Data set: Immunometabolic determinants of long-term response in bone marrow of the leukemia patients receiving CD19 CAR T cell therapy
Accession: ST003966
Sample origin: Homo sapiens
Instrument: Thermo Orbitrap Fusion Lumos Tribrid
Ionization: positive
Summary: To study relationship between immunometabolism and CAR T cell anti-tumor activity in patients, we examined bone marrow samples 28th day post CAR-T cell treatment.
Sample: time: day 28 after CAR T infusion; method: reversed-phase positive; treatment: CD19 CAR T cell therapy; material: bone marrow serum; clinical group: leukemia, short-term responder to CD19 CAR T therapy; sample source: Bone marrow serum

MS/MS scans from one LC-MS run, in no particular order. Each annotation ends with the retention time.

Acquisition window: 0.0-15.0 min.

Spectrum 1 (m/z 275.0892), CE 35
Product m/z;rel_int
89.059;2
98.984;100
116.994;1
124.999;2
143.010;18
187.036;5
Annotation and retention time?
Ion C8H20O8P+, likely [M+H]+ of C8H19O8P; structure open. Class: Organic phosphoric acids and derivatives. Estimated probability 0.98. Observed at 5.0 min.
Annotated peaks: 187.036 C4H12O6P+ (loss of C4H8O2); 143.010 C2H8O5P+; 98.984 H4O4P+
Ranked candidates for C8H19O8P [M+H]+: 8% O=P(O)(OCCOCCO)OCCOCCO (in silico); 8% O=P(OCCO)(OCCO)OCCOCCO (in silico); 84% none of these

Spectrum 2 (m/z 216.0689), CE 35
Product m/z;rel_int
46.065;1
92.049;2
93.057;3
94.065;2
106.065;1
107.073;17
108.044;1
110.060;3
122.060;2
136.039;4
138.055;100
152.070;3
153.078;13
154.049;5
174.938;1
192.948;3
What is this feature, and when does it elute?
Ion C9H14NO3S+, likely [M+H]+ of C9H13NO3S; structure open. Estimated probability 0.96. Observed at 5.2 min.
Annotated peaks: 154.049 C7H8NO3+ (loss of C2H6S); 153.078 C8H11NO2+•; 138.055 C7H8NO2+ (loss of C2H6OS); 136.039 C7H6NO2+ (loss of C2H8OS); 107.073 C7H9N+•
Ranked candidates for C9H13NO3S [M+H]+: 36% 3,4-dimethoxy-2-(methylsulfinylmethyl)pyridine, COc1ccnc(CS(C)=O)c1OC; 64% none of these

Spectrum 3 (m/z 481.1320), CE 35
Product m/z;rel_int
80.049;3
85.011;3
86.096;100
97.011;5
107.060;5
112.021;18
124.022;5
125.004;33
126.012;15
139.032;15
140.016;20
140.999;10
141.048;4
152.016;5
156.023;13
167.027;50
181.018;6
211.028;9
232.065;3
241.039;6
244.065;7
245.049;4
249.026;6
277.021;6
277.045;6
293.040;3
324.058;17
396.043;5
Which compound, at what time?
Ion formula C19H25N6O5S2+; adduct and structure open. Estimated probability 1.00. Observed at 5.4 min.
Annotated peaks: 396.043 C14H14N5O5S2+ (loss of C5H11N); 324.058 C12H14N5O2S2+; 277.045 C13H13N2OS2+; 277.021 C11H9N4OS2+; 249.026 C10H9N4S2+; 181.018 C6H5N4OS+; 167.027 C7H7N2OS+; 156.023 C5H6N3OS+; 152.016 C7H6NOS+; 140.999 C4H3N3OS+•; 140.016 C6H6NOS+; 139.032 C6H7N2S+; 126.012 C4H4N3S+; 125.004 C4H3N3S+•; 124.022 C6H6NS+; 112.021 C5H6NS+; 107.060 C6H7N2+; 97.011 C5H5S+; 86.096 C5H12N+
Ranked candidates for C19H24N6O5S2 [M+H]+: 30% CON=C(C(=O)NC1C(=O)N2C(C(=O)[O-])C(C[N+]3(C)CCCC3)=CSC12)c1csc(N)n1; 70% none of these

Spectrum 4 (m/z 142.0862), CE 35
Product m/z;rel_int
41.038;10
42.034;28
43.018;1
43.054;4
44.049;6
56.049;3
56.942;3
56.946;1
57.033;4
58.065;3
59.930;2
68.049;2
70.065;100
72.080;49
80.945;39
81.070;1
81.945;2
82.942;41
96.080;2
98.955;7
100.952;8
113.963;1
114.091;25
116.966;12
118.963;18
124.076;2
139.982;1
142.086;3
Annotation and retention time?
Ion formula C7H12NO2+; adduct and structure open. Estimated probability 0.92. Observed at 5.4 min.
Annotated peaks: 142.086 C7H12NO2+ precursor; 114.091 C6H12NO+ (loss of CO); 72.080 C4H10N+ (loss of C3H2O2); 70.065 C4H8N+ (loss of C3H4O2); 57.033 C3H5O+ (loss of C4H7NO); 44.049 C2H6N+ (loss of C5H6O2); 42.034 C2H4N+; 41.038 C3H5+

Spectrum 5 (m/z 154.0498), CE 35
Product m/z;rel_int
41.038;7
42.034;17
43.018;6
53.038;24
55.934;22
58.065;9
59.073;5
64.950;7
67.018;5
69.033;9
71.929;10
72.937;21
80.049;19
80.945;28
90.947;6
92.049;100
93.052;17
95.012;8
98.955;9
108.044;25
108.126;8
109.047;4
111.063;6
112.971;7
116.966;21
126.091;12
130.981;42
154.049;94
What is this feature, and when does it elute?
Ion C7H8NO3+, likely [M+H]+ of C7H7NO3; structure open. Estimated probability 0.97. Observed at 2.4 min.
Annotated peaks: 154.049 C7H8NO3+ precursor; 108.044 C6H6NO+ (loss of CH2O2); 95.012 C5H3O2+ (loss of C2H5NO); 92.049 C6H6N+ (loss of CH2O3); 80.049 C5H6N+ (loss of C2H2O3); 69.033 C4H5O+ (loss of C3H3NO2); 67.018 C4H3O+ (loss of C3H5NO2); 53.038 C4H5+; 43.018 C2H3O+; 42.034 C2H4N+; 41.038 C3H5+
Ranked candidates for C7H7NO3 [M+H]+: 47% 1-methyl-4-oxopyridine-3-carboxylic acid, Cn1ccc(=O)c(C(=O)O)c1; 8% 4-Hydroxy-6-methylnicotinic acid, Cc1cc(=O)c(C(=O)O)c[nH]1; 45% none of these

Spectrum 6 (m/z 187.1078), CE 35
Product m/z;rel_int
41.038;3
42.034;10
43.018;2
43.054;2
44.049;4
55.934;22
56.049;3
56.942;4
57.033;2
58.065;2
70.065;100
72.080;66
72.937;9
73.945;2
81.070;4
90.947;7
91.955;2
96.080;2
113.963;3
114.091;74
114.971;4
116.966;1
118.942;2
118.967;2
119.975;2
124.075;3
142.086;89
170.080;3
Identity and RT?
Ion C8H15N2O3+, likely [M+H]+ of C8H14N2O3; structure open. Class: Carboxylic acids and derivatives. Estimated probability 0.98. Observed at 5.4 min.
Annotated peaks: 142.086 C7H12NO2+ (loss of CH3NO); 114.091 C6H12NO+ (loss of C2H3NO2); 81.070 C6H9+; 72.080 C4H10N+; 70.065 C4H8N+; 44.049 C2H6N+; 42.034 C2H4N+

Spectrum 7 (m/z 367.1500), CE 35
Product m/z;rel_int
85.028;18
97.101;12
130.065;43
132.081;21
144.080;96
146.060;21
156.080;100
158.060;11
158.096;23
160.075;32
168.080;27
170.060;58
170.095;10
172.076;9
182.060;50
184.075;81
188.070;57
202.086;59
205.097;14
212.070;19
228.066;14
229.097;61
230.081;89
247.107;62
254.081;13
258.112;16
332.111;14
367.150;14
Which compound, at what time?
Level 3: C17H22N2O7 | [M+H]+ | 1-beta-D-Glucopyranosyl-L-tryptophan or isomer | NC(Cc1cn(C2OC(CO)C(O)C(O)C2O)c2ccccc12)C(=O)O. (Nucleoside and nucleotide analogues). Observed at 3.9 min.
Annotated peaks: 367.150 C17H23N2O7+ precursor; 332.111 C17H18NO6+ (loss of H2O + NH3); 258.112 C15H16NO3+; 230.081 C13H12NO3+; 229.097 C13H13N2O2+; 202.086 C12H12NO2+; 188.070 C11H10NO2+; 184.075 C12H10NO+; 182.060 C12H8NO+; 170.095 C12H12N+; 170.060 C11H8NO+; 168.080 C12H10N+; 160.075 C10H10NO+; 158.096 C11H12N+; 156.080 C11H10N+; 146.060 C9H8NO+; 144.080 C10H10N+; 132.081 C9H10N+; 130.065 C9H8N+; 85.028 C4H5O2+

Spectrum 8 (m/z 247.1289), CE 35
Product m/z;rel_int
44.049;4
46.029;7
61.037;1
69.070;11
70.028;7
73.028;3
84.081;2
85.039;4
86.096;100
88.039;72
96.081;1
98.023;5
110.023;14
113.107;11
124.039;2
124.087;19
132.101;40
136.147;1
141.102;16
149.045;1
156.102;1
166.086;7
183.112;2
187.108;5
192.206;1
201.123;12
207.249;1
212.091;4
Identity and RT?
Tentative: aspartylleucine (C10H18N2O5, [M+H]+), CC(C)CC(NC(=O)C(N)CC(=O)O)C(=O)O, or a close isomer. Observed at 5.4 min.
Annotated peaks: 212.091 C10H14NO4+ (loss of H2O + NH3); 201.123 C9H17N2O3+ (loss of CH2O2); 187.108 C8H15N2O3+ (loss of C2H4O2); 183.112 C9H15N2O2+ (loss of CH2O2 + H2O); 166.086 C9H12NO2+ (loss of CH7NO3); 156.102 C8H14NO2+ (loss of C2H5NO3); 141.102 C7H13N2O+; 132.101 C6H14NO2+; 124.039 C6H6NO2+; 113.107 C6H13N2+; 110.023 C5H4NO2+; 98.023 C4H4NO2+; 88.039 C3H6NO2+; 86.096 C5H12N+; 85.039 C3H5N2O+; 84.081 C5H10N+; 70.028 C3H4NO+; 69.070 C5H9+

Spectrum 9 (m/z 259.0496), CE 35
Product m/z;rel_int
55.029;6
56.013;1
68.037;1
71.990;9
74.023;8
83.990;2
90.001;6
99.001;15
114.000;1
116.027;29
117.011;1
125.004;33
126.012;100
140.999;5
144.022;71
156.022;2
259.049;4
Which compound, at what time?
Ion C8H11N4O4S+, likely [M+H]+ of C8H10N4O4S; structure open. Estimated probability 0.95. Observed at 2.6 min.
Annotated peaks: 259.049 C8H11N4O4S+ precursor; 144.022 C4H6N3OS+; 126.012 C4H4N3S+; 125.004 C4H3N3S+•; 116.027 C3H6N3S+; 99.001 C3H3N2S+; 90.001 C2H4NOS+; 74.023 C2H4NO2+; 71.990 C2H2NS+; 55.029 C2H3N2+
Ranked candidates for C8H10N4O4S [M+H]+: 20% CON=C(C(=O)NCC(=O)O)c1csc(N)n1 (in silico); 4% Nc1nc(C(C=O)=NOCC(N)C(=O)O)cs1; 76% none of these

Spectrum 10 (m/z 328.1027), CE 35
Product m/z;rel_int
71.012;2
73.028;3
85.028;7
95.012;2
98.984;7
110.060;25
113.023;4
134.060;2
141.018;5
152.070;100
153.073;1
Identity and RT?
Acetaminophen glucuronide, C14H17NO8, [M+H]+, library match (level 2). SMILES CC(=O)Nc1ccc(OC2OC(C(=O)O)C(O)C(O)C2O)cc1 Isomers are not excluded. Class: Organic oxygen compounds / Organooxygen compounds. Observed at 3.7 min.
Annotated peaks: 152.070 C8H10NO2+; 141.018 C6H5O4+; 113.023 C5H5O3+; 110.060 C6H8NO+; 95.012 C5H3O2+; 85.028 C4H5O2+; 73.028 C3H5O2+; 71.012 C3H3O2+

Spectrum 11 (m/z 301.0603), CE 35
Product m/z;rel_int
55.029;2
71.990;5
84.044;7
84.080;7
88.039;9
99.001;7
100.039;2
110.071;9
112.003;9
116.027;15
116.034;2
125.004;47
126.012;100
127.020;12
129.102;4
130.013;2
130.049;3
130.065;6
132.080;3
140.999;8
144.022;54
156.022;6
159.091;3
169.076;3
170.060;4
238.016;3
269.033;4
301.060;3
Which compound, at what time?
Ion C10H13N4O5S+, likely [M+H]+ of C10H12N4O5S; structure open. Estimated probability 0.93. Observed at 5.4 min.
Annotated peaks: 301.060 C10H13N4O5S+ precursor; 156.022 C5H6N3OS+; 144.022 C4H6N3OS+; 130.065 C9H8N+; 127.020 C4H5N3S+•; 126.012 C4H4N3S+; 125.004 C4H3N3S+•; 116.027 C3H6N3S+; 112.003 C4H2NO3+; 110.071 C5H8N3+; 99.001 C3H3N2S+; 88.039 C3H6NO2+; 84.080 C5H10N+; 84.044 C4H6NO+; 71.990 C2H2NS+
